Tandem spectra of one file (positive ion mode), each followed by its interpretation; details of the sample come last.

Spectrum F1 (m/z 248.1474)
(216.064 2.2)
(199.095 28.9) <C10H15O4+ loss of CH7NO>
(188.105 2.3)
(185.079 5.7) <C9H13O4+ loss of C2H9NO>
(171.100 7.5) <C9H15O3+ loss of C2H7NO2>
(167.069 100.0) <C9H11O3+ loss of C2H11NO2>
(157.084 2.2)
(153.090 4.3) <C9H13O2+ loss of C2H9NO3>
(139.074 95.4) <C8H11O2+>
(121.064 9.2) <C8H9O+>
Call: C11H22NO5+; most likely C11H18O5 as [M+NH4]+. No structure assigned. Likely class: Keto acids and derivatives. (p = 0.98). Eluted at 5.4 min.

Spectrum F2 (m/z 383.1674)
(383.165 100.0) <precursor>
(365.155 55.1) <C19H25O7+ loss of H2O>
(351.140 51.9) <C18H23O7+ loss of CH4O>
(347.146 43.6) <C19H23O6+ loss of 2 H2O>
(333.130 58.2) <C18H21O6+ loss of CH6O2>
(305.136 77.9) <C17H21O5+ loss of C2H6O3>
(287.125 56.3) <C17H19O4+ loss of C2H8O4>
(273.110 48.7) <C16H17O4+>
(259.131 49.6) <C16H19O3+>
(245.115 56.4) <C15H17O3+>
Call: C19H27O8+; most likely C19H26O8 as [M+H]+. No structure assigned. (p = 0.97). Eluted at 5.8 min.

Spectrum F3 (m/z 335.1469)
(335.144 100.0) <precursor>
(317.171 26.3)
(317.136 27.0) <C18H21O5+ loss of H2O>
(289.141 21.5) <C17H21O4+ loss of CH2O2>
(275.125 23.3) <C16H19O4+ loss of C2H4O2>
(271.131 14.3) <C17H19O3+ loss of CH2O2 + H2O>
(257.115 19.7) <C16H17O3+ loss of C2H6O3>
(243.136 15.1) <C16H19O2+ loss of C2H4O4>
(229.120 23.0) <C15H17O2+>
(215.105 18.8) <C14H15O2+>
Call: The ion is C18H23O6+. (p = 0.99). Eluted at 5.8 min.

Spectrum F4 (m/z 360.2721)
(360.271 71.9) <precursor>
(343.245 2.9)
(342.261 23.2) <C19H36NO4+ loss of H2O>
(324.251 12.1) <C19H34NO3+ loss of 2 H2O>
(190.142 35.0) <C9H20NO3+>
(172.132 100.0) <C9H18NO2+>
(158.116 21.2) <C8H16NO2+>
(155.105 26.2) <C9H15O2+>
(140.106 36.6) <C8H14NO+>
(123.079 6.8) <C8H11O+>
Call: C19H38NO5+; most likely C19H37NO5 as [M+H]+. No structure assigned. (p = 0.95). Eluted at 5.7 min.

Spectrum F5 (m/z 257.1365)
(225.110 30.2) <C12H17O4+ loss of CH4O>
(207.100 43.8) <C12H15O3+ loss of CH6O2>
(197.115 34.3) <C11H17O3+ loss of C2H4O2>
(189.089 21.2) <C12H13O2+ loss of CH8O3>
(179.105 100.0) <C11H15O2+ loss of C2H6O3>
(165.090 33.1) <C10H13O2+ loss of C3H8O3>
(165.053 19.8)
(161.095 47.5) <C11H13O+ loss of C2H8O4>
(147.079 19.4) <C10H11O+>
(133.100 22.5) <C10H13+>
Call: C13H21O5+; most likely C13H20O5 as [M+H]+. No structure assigned. (p = 0.85). Eluted at 5.2 min.

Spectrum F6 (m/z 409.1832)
(409.181 100.0) <precursor>
(391.172 53.2) <C21H27O7+ loss of H2O>
(377.120 29.9)
(373.161 33.9) <C21H25O6+ loss of 2 H2O>
(359.146 36.5) <C20H23O6+ loss of CH6O2>
(349.161 27.5) <C19H25O6+ loss of C2H4O2>
(345.167 31.2) <C20H25O5+ loss of CH2O2 + H2O>
(331.151 43.5) <C19H23O5+ loss of C2H6O3>
(313.141 33.1) <C19H21O4+ loss of C2H8O4>
(285.146 28.2) <C18H21O3+>
Call: C21H29O8+; most likely C21H28O8 as [M+H]+. No structure assigned. (p = 0.91). Eluted at 5.7 min.

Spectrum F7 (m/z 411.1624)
(411.160 100.0) <precursor>
(393.151 51.0) <C20H25O8+ loss of H2O>
(379.134 36.8) <C19H23O8+ loss of CH4O>
(365.157 29.1) <C19H25O7+ loss of CH2O2>
(361.125 35.7) <C19H21O7+ loss of CH6O2>
(347.145 30.6) <C19H23O6+ loss of CH2O2 + H2O>
(333.130 51.5) <C18H21O6+ loss of C2H6O3>
(315.120 33.5) <C18H19O5+ loss of C2H8O4>
(287.126 31.5) <C17H19O4+>
(273.109 32.8) <C16H17O4+>
Call: C20H27O9+; most likely C20H26O9 as [M+H]+. No structure assigned. (p = 0.93). Eluted at 5.2 min.

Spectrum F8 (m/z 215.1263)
(215.125 34.5) <precursor>
(197.115 24.3) <C11H17O3+ loss of H2O>
(169.121 11.1) <C10H17O2+ loss of CH2O2>
(165.089 20.8) <C10H13O2+ loss of CH6O2>
(155.105 63.6) <C9H15O2+ loss of C2H4O2>
(151.110 19.1) <C10H15O+ loss of CH2O2 + H2O>
(137.095 39.7) <C9H13O+ loss of C2H6O3>
(133.100 31.3) <C10H13+ loss of CH6O4>
(129.090 100.0) <C7H13O2+ loss of C4H6O2>
(123.079 22.0) <C8H11O+ loss of C3H8O3>
Call: C11H19O4+; most likely C11H18O4 as [M+H]+. No structure assigned. (p = 0.92). Eluted at 5.3 min.

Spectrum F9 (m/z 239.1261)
(239.126 65.6) <precursor>
(221.115 83.3) <C13H17O3+ loss of H2O>
(203.105 42.1) <C13H15O2+ loss of 2 H2O>
(197.115 37.8) <C11H17O3+ loss of C2H2O>
(179.105 100.0) <C11H15O2+ loss of C2H4O2>
(163.074 49.7) <C10H11O2+ loss of C3H8O2>
(161.095 61.9) <C11H13O+ loss of C2H6O3>
(139.074 49.4) <C8H11O2+>
(137.095 93.0) <C9H13O+>
(125.095 82.7) <C8H13O+>
Call: C13H19O4+; most likely C13H18O4 as [M+H]+. No structure assigned. (p = 0.92). Eluted at 5.3 min.

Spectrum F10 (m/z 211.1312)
(211.131 16.6) <precursor>
(193.120 17.9) <C12H17O2+ loss of H2O>
(179.105 81.2) <C11H15O2+ loss of CH4O>
(161.095 22.8) <C11H13O+ loss of CH6O2>
(151.110 67.6) <C10H15O+ loss of C2H4O2>
(151.074 22.5) <C9H11O2+ loss of C3H8O>
(137.095 100.0) <C9H13O+ loss of C3H6O2>
(135.079 23.6) <C9H11O+ loss of C3H8O2>
(133.100 41.9) <C10H13+ loss of C2H6O3>
(121.064 18.9) <C8H9O+ loss of C4H10O2>
Call: The ion is C12H19O3+. (p = 1.00). Eluted at 5.6 min.

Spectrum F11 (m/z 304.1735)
(269.136 7.7) <C14H21O5+ loss of H2O + NH3>
(237.110 100.0) <C13H17O4+ loss of CH9NO2>
(223.095 16.0) <C12H15O4+ loss of C2H11NO2>
(205.084 15.2) <C12H13O3+ loss of C2H13NO3>
(195.100 27.0) <C11H15O3+>
(181.084 14.1)
(177.089 34.5) <C11H13O2+>
(163.074 23.9) <C10H11O2+>
(149.095 7.6) <C10H13O+>
(121.064 6.5) <C8H9O+>
Call: C14H26NO6+; most likely C14H22O6 as [M+NH4]+. No structure assigned. (p = 0.99). Eluted at 5.7 min.

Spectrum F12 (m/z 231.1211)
(199.095 4.5) <C10H15O4+ loss of CH4O>
(185.079 4.4) <C9H13O4+ loss of C2H6O>
(171.100 5.3) <C9H15O3+ loss of C2H4O2>
(167.069 72.7) <C9H11O3+ loss of C2H8O2>
(157.085 3.4)
(153.090 4.4) <C9H13O2+ loss of C2H6O3>
(149.058 2.3)
(139.074 100.0) <C8H11O2+ loss of C3H8O3>
(121.064 12.2) <C8H9O+>
Call: C11H19O5+; most likely C11H18O5 as [M+H]+. No structure assigned. (p = 0.97). Eluted at 5.3 min.
Ranked candidates for C11H18O5 [M+H]+: 0.18 dimethyl 4-oxononanedioate, COC(=O)CCCCC(=O)CCC(=O)OC | 0.82 something else

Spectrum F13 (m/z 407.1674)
(407.165 100.0) <precursor>
(389.193 15.7)
(389.157 33.3) <C21H25O7+ loss of H2O>
(375.142 15.2)
(371.146 13.3) <C21H23O6+ loss of 2 H2O>
(361.161 19.4) <C20H25O6+ loss of CH2O2>
(347.145 14.7)
(343.150 19.0) <C20H23O5+ loss of CH2O2 + H2O>
(329.135 22.8) <C19H21O5+ loss of C2H6O3>
(301.141 15.4) <C18H21O4+>
Call: Ion formula probably C21H27O8+. (p = 0.88). Eluted at 5.3 min.

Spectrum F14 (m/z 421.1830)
(421.181 100.0) <precursor>
(403.172 32.1) <C22H27O7+ loss of H2O>
(389.158 13.3)
(385.161 17.1) <C22H25O6+ loss of 2 H2O>
(375.176 13.9) <C21H27O6+ loss of CH2O2>
(371.146 13.9) <C21H23O6+ loss of CH6O2>
(357.166 16.6) <C21H25O5+ loss of CH2O2 + H2O>
(343.151 20.9) <C20H23O5+ loss of C2H6O3>
(325.140 16.1) <C20H21O4+ loss of C2H8O4>
(297.146 15.1) <C19H21O3+>
Call: The ion is C22H29O8+. (p = 0.99). Eluted at 5.6 min.

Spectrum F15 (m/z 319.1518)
(319.150 100.0) <precursor>
(301.140 36.0) <C18H21O4+ loss of H2O>
(273.146 36.2) <C17H21O3+ loss of CH2O2>
(259.130 34.6) <C16H19O3+ loss of C2H4O2>
(259.093 17.7) <C15H15O4+ loss of C3H8O>
(255.136 17.8) <C17H19O2+ loss of CH2O2 + H2O>
(241.120 26.5) <C16H17O2+ loss of C2H6O3>
(213.126 21.3) <C15H17O+>
(199.110 17.8) <C14H15O+>
(171.115 18.4) <C13H15+>
Call: The ion is C18H23O5+. (p = 1.00). Eluted at 5.8 min.

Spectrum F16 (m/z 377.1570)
(377.155 100.0) <precursor>
(359.182 15.5)
(359.146 30.6) <C20H23O6+ loss of H2O>
(341.135 13.7) <C20H21O5+ loss of 2 H2O>
(331.151 31.0) <C19H23O5+ loss of CH2O2>
(317.134 13.5)
(313.141 17.0) <C19H21O4+ loss of CH2O2 + H2O>
(299.125 17.8) <C18H19O4+ loss of C2H6O3>
(285.146 12.8) <C18H21O3+ loss of C2H4O4>
(271.130 17.2) <C17H19O3+>
Call: The ion is C20H25O7+. (p = 0.99). Eluted at 5.4 min.

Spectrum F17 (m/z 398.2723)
(381.245 20.5) <C18H37O8+ loss of NH3>
(381.187 5.6)
(381.151 10.0)
(363.177 7.1)
(363.141 10.5)
(349.125 5.1)
(335.146 5.1)
(189.110 6.9) <C9H17O4+>
(175.131 4.8) <C9H19O3+>
(131.069 100.0) <C6H11O3+>
Call: C18H40NO8+; most likely C18H36O8 as [M+NH4]+. No structure assigned. (p = 0.98). Eluted at 5.5 min.

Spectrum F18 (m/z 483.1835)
(483.181 100.0) <precursor>
(465.172 38.5) <C23H29O10+ loss of H2O>
(451.157 32.2) <C22H27O10+ loss of CH4O>
(447.162 35.8) <C23H27O9+ loss of 2 H2O>
(433.146 48.4) <C22H25O9+ loss of CH6O2>
(419.167 34.5) <C22H27O8+ loss of CH2O2 + H2O>
(405.151 46.7) <C21H25O8+ loss of C2H6O3>
(387.141 39.2) <C21H23O7+ loss of C2H8O4>
(373.124 32.6) <C20H21O7+>
(355.115 27.6) <C20H19O6+>
Call: C23H31O11+; most likely C23H30O11 as [M+H]+. No structure assigned. (p = 0.83). Eluted at 5.3 min.

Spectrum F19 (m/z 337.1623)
(337.160 100.0) <precursor>
(319.151 39.9) <C18H23O5+ loss of H2O>
(301.141 17.5) <C18H21O4+ loss of 2 H2O>
(291.156 22.7) <C17H23O4+ loss of CH2O2>
(273.146 23.7) <C17H21O3+ loss of CH2O2 + H2O>
(259.131 25.0) <C16H19O3+ loss of C2H6O3>
(245.115 17.0) <C15H17O3+ loss of C3H8O3>
(231.136 21.8) <C15H19O2+>
(231.100 17.2) <C14H15O3+>
(217.120 20.7) <C14H17O2+>
Call: The ion is C18H25O6+. (p = 1.00). Eluted at 5.8 min.

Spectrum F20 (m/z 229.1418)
(197.115 14.6) <C11H17O3+ loss of CH4O>
(179.105 15.2) <C11H15O2+ loss of CH6O2>
(165.090 67.8) <C10H13O2+ loss of C2H8O2>
(161.095 11.2) <C11H13O+ loss of CH8O3>
(160.132 11.7)
(151.110 17.2) <C10H15O+ loss of C2H6O3>
(147.079 37.1) <C10H11O+ loss of C2H10O3>
(137.095 100.0) <C9H13O+ loss of C3H8O3>
(133.100 17.8) <C10H13+ loss of C2H8O4>
(123.079 13.6) <C8H11O+>
Call: C12H21O4+; most likely C12H20O4 as [M+H]+. No structure assigned. (p = 0.96). Eluted at 5.5 min.

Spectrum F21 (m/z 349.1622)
(349.160 100.0) <precursor>
(331.150 48.8) <C19H23O5+ loss of H2O>
(313.140 21.6) <C19H21O4+ loss of 2 H2O>
(303.156 33.3) <C18H23O4+ loss of CH2O2>
(289.140 25.0)
(285.146 34.6) <C18H21O3+ loss of CH2O2 + H2O>
(271.130 30.2) <C17H19O3+ loss of C2H6O3>
(257.151 20.4) <C17H21O2+ loss of C2H4O4>
(243.136 26.8) <C16H19O2+>
(229.120 19.7) <C15H17O2+>
Call: The ion is C19H25O6+. (p = 1.00). Eluted at 5.3 min.

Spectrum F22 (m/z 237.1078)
(237.108 100.0) <precursor>
(205.084 20.6)
(194.095 5.7)
(177.089 31.5) <C11H13O2+ loss of H5NaO2>
(163.074 4.6) <C10H11O2+ loss of CH7NaO2>
(159.079 5.3) <C11H11O+ loss of H7NaO3>
(149.095 6.9) <C10H13O+ loss of CH5NaO3>
(135.079 4.4) <C9H11O+>
(131.084 5.0) <C10H11+>
(123.079 28.1) <C8H11O+>
Call: C11H18NaO4+; most likely C11H18O4 as [M+Na]+. No structure assigned. This ion alone may not settle the call. (p = 0.92). Eluted at 5.6 min.

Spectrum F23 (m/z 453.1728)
(453.170 100.0) <precursor>
(435.198 17.9)
(435.161 34.0) <C22H27O9+ loss of H2O>
(421.146 22.4) <C21H25O9+ loss of CH4O>
(417.151 17.6) <C22H25O8+ loss of 2 H2O>
(403.136 25.2) <C21H23O8+ loss of CH6O2>
(389.156 20.0) <C21H25O7+ loss of CH2O2 + H2O>
(375.141 28.3) <C20H23O7+ loss of C2H6O3>
(357.130 21.3) <C20H21O6+ loss of C2H8O4>
(343.115 17.3) <C19H19O6+>
Call: C22H29O10+; most likely C22H28O10 as [M+H]+. No structure assigned. (p = 0.85). Eluted at 5.3 min.

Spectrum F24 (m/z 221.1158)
(221.115 39.6) <precursor>
(203.105 43.9) <C13H15O2+ loss of H2O>
(179.105 18.8) <C11H15O2+ loss of C2H2O>
(175.110 15.5) <C12H15O+ loss of CH2O2>
(165.053 40.7) <C9H9O3+ loss of C4H8>
(163.074 16.0) <C10H11O2+ loss of C3H6O>
(161.095 100.0) <C11H13O+ loss of C2H4O2>
(161.058 8.9) <C10H9O2+ loss of C3H8O>
(137.095 18.6) <C9H13O+ loss of C4H4O2>
(133.100 17.2) <C10H13+ loss of C3H4O3>
Call: The ion is C13H17O3+. (p = 1.00). Eluted at 5.7 min.

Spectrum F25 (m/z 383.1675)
(383.165 100.0) <precursor>
(365.156 70.1) <C19H25O7+ loss of H2O>
(347.146 56.9) <C19H23O6+ loss of 2 H2O>
(333.130 64.1) <C18H21O6+ loss of CH6O2>
(319.151 57.8) <C18H23O5+ loss of CH2O2 + H2O>
(305.136 80.1) <C17H21O5+ loss of C2H6O3>
(287.125 74.9) <C17H19O4+ loss of C2H8O4>
(259.131 52.6) <C16H19O3+>
(245.115 55.5) <C15H17O3+>
(217.084 46.9) <C13H13O3+>
Call: C19H27O8+; most likely C19H26O8 as [M+H]+. No structure assigned. (p = 0.96). Eluted at 5.2 min.

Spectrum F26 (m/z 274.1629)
(239.126 5.1) <C13H19O4+ loss of H2O + NH3>
(225.110 87.3) <C12H17O4+ loss of CH7NO>
(207.100 62.7) <C12H15O3+ loss of CH9NO2>
(197.115 14.8) <C11H17O3+ loss of C2H7NO2>
(189.089 33.9) <C12H13O2+ loss of CH11NO3>
(179.105 100.0) <C11H15O2+ loss of C2H9NO3>
(161.095 36.2) <C11H13O+>
(151.110 8.5) <C10H15O+>
(147.079 6.8) <C10H11O+>
(133.100 8.5) <C10H13+>
Call: The ion is C13H24NO5+. (p = 1.00). Eluted at 5.2 min.

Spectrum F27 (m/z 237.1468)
(237.146 19.9) <precursor>
(205.084 16.4)
(177.089 100.0) <C11H13O2+ loss of C3H8O>
(163.074 54.1) <C10H11O2+ loss of C4H10O>
(159.079 18.0) <C11H11O+ loss of C3H10O2>
(149.095 21.5) <C10H13O+ loss of C4H8O2>
(139.074 16.6) <C8H11O2+ loss of C6H10O>
(135.079 17.9) <C9H11O+>
(123.079 40.7) <C8H11O+>
(121.064 20.2) <C8H9O+>
Call: The ion is C14H21O3+. (p = 1.00). Eluted at 5.7 min.

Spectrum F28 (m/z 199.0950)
(181.121 6.8)
(167.069 69.9) <C9H11O3+ loss of CH4O>
(163.110 3.8)
(139.110 3.9)
(139.074 100.0) <C8H11O2+ loss of C2H4O2>
(135.116 2.9)
(125.059 9.6) <C7H9O2+ loss of C3H6O2>
(123.079 2.8)
(121.100 15.2) <C9H13+ loss of CH2O4>
(121.064 3.7)
Call: C10H15O4+; most likely C10H14O4 as [M+H]+. No structure assigned. (p = 0.87). Eluted at 5.3 min.

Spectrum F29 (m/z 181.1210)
(181.121 57.9) <precursor>
(163.110 100.0) <C11H15O+ loss of H2O>
(145.100 41.6) <C11H13+ loss of 2 H2O>
(139.987 12.7)
(139.074 10.1) <C8H11O2+ loss of C3H6>
(135.116 39.3) <C10H15+ loss of CH2O2>
(135.079 11.0) <C9H11O+ loss of C2H6O>
(123.079 21.4) <C8H11O+ loss of C3H6O>
(121.100 61.9) <C9H13+ loss of C2H4O2>
(121.064 18.0) <C8H9O+ loss of C3H8O>
Call: The ion is C11H17O2+. (p = 1.00). Eluted at 5.4 min.
Ranked candidates for C11H16O2 [M+H]+: 0.23 Dihydroactinidiolide, CC1(C)CCCC2(C)OC(=O)C=C12 | 0.03 4,4-dimethyl-2-(2-oxopropyl)cyclohex-2-en-1-one, CC(=O)CC1=CC(C)(C)CCC1=O | 0.74 something else

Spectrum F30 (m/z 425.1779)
(425.175 100.0) <precursor>
(407.167 55.0) <C21H27O8+ loss of H2O>
(389.157 40.0) <C21H25O7+ loss of 2 H2O>
(375.141 41.6) <C20H23O7+ loss of CH6O2>
(361.161 35.2) <C20H25O6+ loss of CH2O2 + H2O>
(347.146 51.2) <C19H23O6+ loss of C2H6O3>
(329.136 47.9) <C19H21O5+ loss of C2H8O4>
(315.120 35.5) <C18H19O5+>
(301.141 33.4) <C18H21O4+>
(287.125 34.1) <C17H19O4+>
Call: C21H29O9+; most likely C21H28O9 as [M+H]+. No structure assigned. (p = 0.90). Eluted at 5.4 min.

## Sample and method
Mass spectrometer: Orbitrap Fusion
Preparation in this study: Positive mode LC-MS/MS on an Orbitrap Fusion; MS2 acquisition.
Method: positive mode, MS2, Orbitrap Fusion
Title: DOM Interlab-LCMS 2021 - lab20
Repository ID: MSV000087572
